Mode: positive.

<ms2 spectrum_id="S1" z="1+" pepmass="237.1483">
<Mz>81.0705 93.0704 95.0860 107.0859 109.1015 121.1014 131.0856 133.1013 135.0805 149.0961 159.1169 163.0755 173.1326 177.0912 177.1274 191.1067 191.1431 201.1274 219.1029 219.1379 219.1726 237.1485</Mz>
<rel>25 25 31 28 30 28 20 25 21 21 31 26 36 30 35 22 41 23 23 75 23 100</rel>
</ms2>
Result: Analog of parthenolide (C=C1C(=O)OC2C1CCC(C)=CCCC1(C)OC21); mass difference -12.0000, -C. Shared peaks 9, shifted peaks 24. Likely C14H20O3, observed as [M+H]+. Treat the relationship as a lead only. tR 455 s.
Assigned peaks: 81.0705 = C6H9+; 93.0704 = C7H9+; 95.0860 = C7H11+; 107.0859 = C8H11+; 109.1015 = C8H13+; 131.0856 = C10H11+; 159.1169 = C12H15+; 163.0755 = C10H11O2+; 173.1326 = C13H17+; 177.0912 = C11H13O2+; 177.1274 = C12H17O+; 191.1067 = C12H15O2+; 191.1431 = C13H19O+; 201.1274 = C14H17O+; 219.1379 = C14H19O2+; 237.1485 = precursor

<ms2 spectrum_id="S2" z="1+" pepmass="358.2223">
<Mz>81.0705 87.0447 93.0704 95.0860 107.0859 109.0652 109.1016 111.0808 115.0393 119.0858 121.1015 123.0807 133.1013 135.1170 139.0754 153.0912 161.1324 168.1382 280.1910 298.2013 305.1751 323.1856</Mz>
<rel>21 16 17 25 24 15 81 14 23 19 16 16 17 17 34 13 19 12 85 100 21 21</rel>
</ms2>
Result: Composition C18H32NO6+; not identified further. tR 462 s.
Assigned peaks: 81.0705 = C6H9+; 87.0447 = C4H7O2+; 93.0704 = C7H9+; 95.0860 = C7H11+; 107.0859 = C8H11+; 109.0652 = C7H9O+; 109.1016 = C8H13+; 111.0808 = C7H11O+; 115.0393 = C5H7O3+; 119.0858 = C9H11+; 135.1170 = C10H15+; 139.0754 = C8H11O2+; 153.0912 = C9H13O2+; 161.1324 = C12H17+; 168.1382 = C10H18NO+; 280.1910 = C16H26NO3+; 298.2013 = C16H28NO4+; 305.1751 = C18H25O4+; 323.1856 = C18H27O5+

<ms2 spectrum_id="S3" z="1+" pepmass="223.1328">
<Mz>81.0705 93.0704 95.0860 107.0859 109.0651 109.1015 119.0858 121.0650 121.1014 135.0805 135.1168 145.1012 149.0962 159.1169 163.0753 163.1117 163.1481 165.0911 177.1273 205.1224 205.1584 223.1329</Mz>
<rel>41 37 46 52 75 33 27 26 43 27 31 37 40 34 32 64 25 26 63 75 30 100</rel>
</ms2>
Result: Composition C13H19O3+; not identified further. tR 454 s.
Assigned peaks: 81.0705 = C6H9+; 93.0704 = C7H9+; 95.0860 = C7H11+; 107.0859 = C8H11+; 109.0651 = C7H9O+; 109.1015 = C8H13+; 119.0858 = C9H11+; 121.0650 = C8H9O+; 135.1168 = C10H15+; 145.1012 = C11H13+; 159.1169 = C12H15+; 163.0753 = C10H11O2+; 163.1117 = C11H15O+; 165.0911 = C10H13O2+; 177.1273 = C12H17O+; 205.1224 = C13H17O2+; 223.1329 = precursor

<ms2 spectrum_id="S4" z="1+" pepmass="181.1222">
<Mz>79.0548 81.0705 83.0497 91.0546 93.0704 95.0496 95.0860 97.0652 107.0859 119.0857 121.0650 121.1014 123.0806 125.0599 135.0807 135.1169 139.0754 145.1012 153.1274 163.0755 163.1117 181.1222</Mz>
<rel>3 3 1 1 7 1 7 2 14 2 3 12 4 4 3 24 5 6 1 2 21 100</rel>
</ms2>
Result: Putatively Dihydroactinidiolide (C11H16O2, [M+H]+): CC1(C)CCCC2(C)OC(=O)C=C12. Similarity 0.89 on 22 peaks. tR 465 s.
Assigned peaks: 79.0548 = C6H7+; 81.0705 = C6H9+; 91.0546 = C7H7+; 93.0704 = C7H9+; 95.0860 = C7H11+; 97.0652 = C6H9O+; 107.0859 = C8H11+; 119.0857 = C9H11+; 121.0650 = C8H9O+; 125.0599 = C7H9O2+; 135.1169 = C10H15+; 139.0754 = C8H11O2+; 145.1012 = C11H13+; 153.1274 = C10H17O+; 163.1117 = C11H15O+; 181.1222 = precursor

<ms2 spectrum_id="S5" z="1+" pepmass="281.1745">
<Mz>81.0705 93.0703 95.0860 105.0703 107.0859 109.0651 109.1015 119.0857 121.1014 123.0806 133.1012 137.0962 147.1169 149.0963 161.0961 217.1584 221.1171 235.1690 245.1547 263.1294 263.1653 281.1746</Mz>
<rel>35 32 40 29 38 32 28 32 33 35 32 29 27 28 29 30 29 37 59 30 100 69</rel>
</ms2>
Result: Composition C16H25O4+; not identified further. tR 455 s.
Assigned peaks: 81.0705 = C6H9+; 93.0703 = C7H9+; 95.0860 = C7H11+; 105.0703 = C8H9+; 107.0859 = C8H11+; 109.0651 = C7H9O+; 109.1015 = C8H13+; 119.0857 = C9H11+; 137.0962 = C9H13O+; 147.1169 = C11H15+; 161.0961 = C11H13O+; 217.1584 = C15H21O+; 221.1171 = C13H17O3+; 235.1690 = C15H23O2+; 245.1547 = C16H21O2+; 263.1653 = C16H23O3+; 281.1746 = precursor

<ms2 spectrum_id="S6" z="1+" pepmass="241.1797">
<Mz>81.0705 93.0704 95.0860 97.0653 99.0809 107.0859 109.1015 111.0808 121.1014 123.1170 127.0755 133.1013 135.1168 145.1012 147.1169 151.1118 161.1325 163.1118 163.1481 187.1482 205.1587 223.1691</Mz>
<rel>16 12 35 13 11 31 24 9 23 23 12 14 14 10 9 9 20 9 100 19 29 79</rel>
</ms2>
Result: Likely formula C14H24O3 ([M+H]+, ion C14H25O3+). tR 464 s.
Assigned peaks: 81.0705 = C6H9+; 93.0704 = C7H9+; 95.0860 = C7H11+; 97.0653 = C6H9O+; 99.0809 = C6H11O+; 107.0859 = C8H11+; 109.1015 = C8H13+; 111.0808 = C7H11O+; 123.1170 = C9H15+; 127.0755 = C7H11O2+; 135.1168 = C10H15+; 145.1012 = C11H13+; 147.1169 = C11H15+; 151.1118 = C10H15O+; 161.1325 = C12H17+; 163.1118 = C11H15O+; 163.1481 = C12H19+; 187.1482 = C14H19+; 205.1587 = C14H21O+; 223.1691 = C14H23O2+

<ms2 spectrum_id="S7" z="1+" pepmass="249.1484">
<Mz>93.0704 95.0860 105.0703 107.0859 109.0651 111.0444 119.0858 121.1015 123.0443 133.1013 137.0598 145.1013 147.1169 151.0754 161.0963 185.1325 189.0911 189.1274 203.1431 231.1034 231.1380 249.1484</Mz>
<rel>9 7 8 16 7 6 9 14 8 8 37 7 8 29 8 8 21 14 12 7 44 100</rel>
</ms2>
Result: Composition C15H21O3+; not identified further. tR 463 s.
Assigned peaks: 93.0704 = C7H9+; 95.0860 = C7H11+; 105.0703 = C8H9+; 107.0859 = C8H11+; 109.0651 = C7H9O+; 111.0444 = C6H7O2+; 119.0858 = C9H11+; 123.0443 = C7H7O2+; 137.0598 = C8H9O2+; 145.1013 = C11H13+; 147.1169 = C11H15+; 151.0754 = C9H11O2+; 161.0963 = C11H13O+; 185.1325 = C14H17+; 189.0911 = C12H13O2+; 189.1274 = C13H17O+; 203.1431 = C14H19O+; 231.1380 = C15H19O2+; 249.1484 = precursor

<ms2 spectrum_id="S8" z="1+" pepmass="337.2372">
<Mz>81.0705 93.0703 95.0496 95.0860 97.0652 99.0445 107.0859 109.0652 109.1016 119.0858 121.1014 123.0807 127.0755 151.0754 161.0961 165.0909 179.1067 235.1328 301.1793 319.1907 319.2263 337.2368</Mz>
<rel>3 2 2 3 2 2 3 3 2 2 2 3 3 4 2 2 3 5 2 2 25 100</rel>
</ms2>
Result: Composition C20H33O4+; not identified further. tR 461 s.
Assigned peaks: 81.0705 = C6H9+; 93.0703 = C7H9+; 95.0496 = C6H7O+; 95.0860 = C7H11+; 97.0652 = C6H9O+; 99.0445 = C5H7O2+; 107.0859 = C8H11+; 109.0652 = C7H9O+; 109.1016 = C8H13+; 119.0858 = C9H11+; 127.0755 = C7H11O2+; 151.0754 = C9H11O2+; 161.0961 = C11H13O+; 165.0909 = C10H13O2+; 179.1067 = C11H15O2+; 235.1328 = C14H19O3+; 319.2263 = C20H31O3+; 337.2368 = precursor

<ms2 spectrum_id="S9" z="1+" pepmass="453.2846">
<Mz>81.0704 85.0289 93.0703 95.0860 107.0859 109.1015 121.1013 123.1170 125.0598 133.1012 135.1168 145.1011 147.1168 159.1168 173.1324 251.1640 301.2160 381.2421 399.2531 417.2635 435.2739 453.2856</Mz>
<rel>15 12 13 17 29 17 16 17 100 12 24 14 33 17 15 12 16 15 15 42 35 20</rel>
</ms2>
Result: Composition C25H41O7+; not identified further. tR 471 s.
Assigned peaks: 81.0704 = C6H9+; 85.0289 = C4H5O2+; 93.0703 = C7H9+; 95.0860 = C7H11+; 107.0859 = C8H11+; 109.1015 = C8H13+; 123.1170 = C9H15+; 125.0598 = C7H9O2+; 135.1168 = C10H15+; 145.1011 = C11H13+; 147.1168 = C11H15+; 159.1168 = C12H15+; 173.1324 = C13H17+; 251.1640 = C15H23O3+; 301.2160 = C20H29O2+; 381.2421 = C25H33O3+; 399.2531 = C25H35O4+; 417.2635 = C25H37O5+; 435.2739 = C25H39O6+; 453.2856 = precursor

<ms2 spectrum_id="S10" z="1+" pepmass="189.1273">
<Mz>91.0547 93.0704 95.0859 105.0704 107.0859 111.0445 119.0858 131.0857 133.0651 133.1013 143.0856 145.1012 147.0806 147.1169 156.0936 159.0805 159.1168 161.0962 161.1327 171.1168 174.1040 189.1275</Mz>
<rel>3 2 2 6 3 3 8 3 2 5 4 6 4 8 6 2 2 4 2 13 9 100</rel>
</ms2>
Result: Composition C13H17O+; not identified further. tR 459 s.
Assigned peaks: 91.0547 = C7H7+; 93.0704 = C7H9+; 95.0859 = C7H11+; 105.0704 = C8H9+; 107.0859 = C8H11+; 119.0858 = C9H11+; 131.0857 = C10H11+; 133.0651 = C9H9O+; 143.0856 = C11H11+; 145.1012 = C11H13+; 147.0806 = C10H11O+; 147.1169 = C11H15+; 156.0936 = C12H12+•; 159.0805 = C11H11O+; 159.1168 = C12H15+; 161.0962 = C11H13O+; 161.1327 = C12H17+; 171.1168 = C13H15+; 174.1040 = C12H14O+•; 189.1275 = precursor

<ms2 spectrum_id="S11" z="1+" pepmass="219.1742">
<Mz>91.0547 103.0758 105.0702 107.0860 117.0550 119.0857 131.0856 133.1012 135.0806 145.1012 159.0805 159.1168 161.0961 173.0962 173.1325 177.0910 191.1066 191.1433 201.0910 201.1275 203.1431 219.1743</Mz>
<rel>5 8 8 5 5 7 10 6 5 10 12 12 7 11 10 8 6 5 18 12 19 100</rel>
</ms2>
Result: Composition C15H23O+; not identified further. tR 454 s.
Assigned peaks: 91.0547 = C7H7+; 105.0702 = C8H9+; 107.0860 = C8H11+; 119.0857 = C9H11+; 131.0856 = C10H11+; 145.1012 = C11H13+; 159.1168 = C12H15+; 161.0961 = C11H13O+; 173.1325 = C13H17+; 191.1433 = C13H19O+; 203.1431 = C14H19O+; 219.1743 = precursor

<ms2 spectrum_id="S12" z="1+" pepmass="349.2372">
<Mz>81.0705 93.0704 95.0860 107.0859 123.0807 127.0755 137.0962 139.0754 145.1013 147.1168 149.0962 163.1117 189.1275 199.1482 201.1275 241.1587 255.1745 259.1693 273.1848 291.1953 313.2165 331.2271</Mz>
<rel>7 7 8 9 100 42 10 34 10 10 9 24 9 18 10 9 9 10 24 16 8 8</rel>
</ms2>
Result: Composition C21H33O4+; not identified further. tR 463 s.
Assigned peaks: 81.0705 = C6H9+; 93.0704 = C7H9+; 95.0860 = C7H11+; 107.0859 = C8H11+; 127.0755 = C7H11O2+; 137.0962 = C9H13O+; 139.0754 = C8H11O2+; 145.1013 = C11H13+; 147.1168 = C11H15+; 163.1117 = C11H15O+; 189.1275 = C13H17O+; 199.1482 = C15H19+; 201.1275 = C14H17O+; 255.1745 = C18H23O+; 259.1693 = C17H23O2+; 273.1848 = C18H25O2+; 291.1953 = C18H27O3+; 313.2165 = C21H29O2+; 331.2271 = C21H31O3+

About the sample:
Organism listed for the study: Lingulodinium
Acquired on: Q Exactive
Sample: setting: coastal pier, red tide bloom; material: sea spray aerosol (PPL extracted); method: positive mode
Project: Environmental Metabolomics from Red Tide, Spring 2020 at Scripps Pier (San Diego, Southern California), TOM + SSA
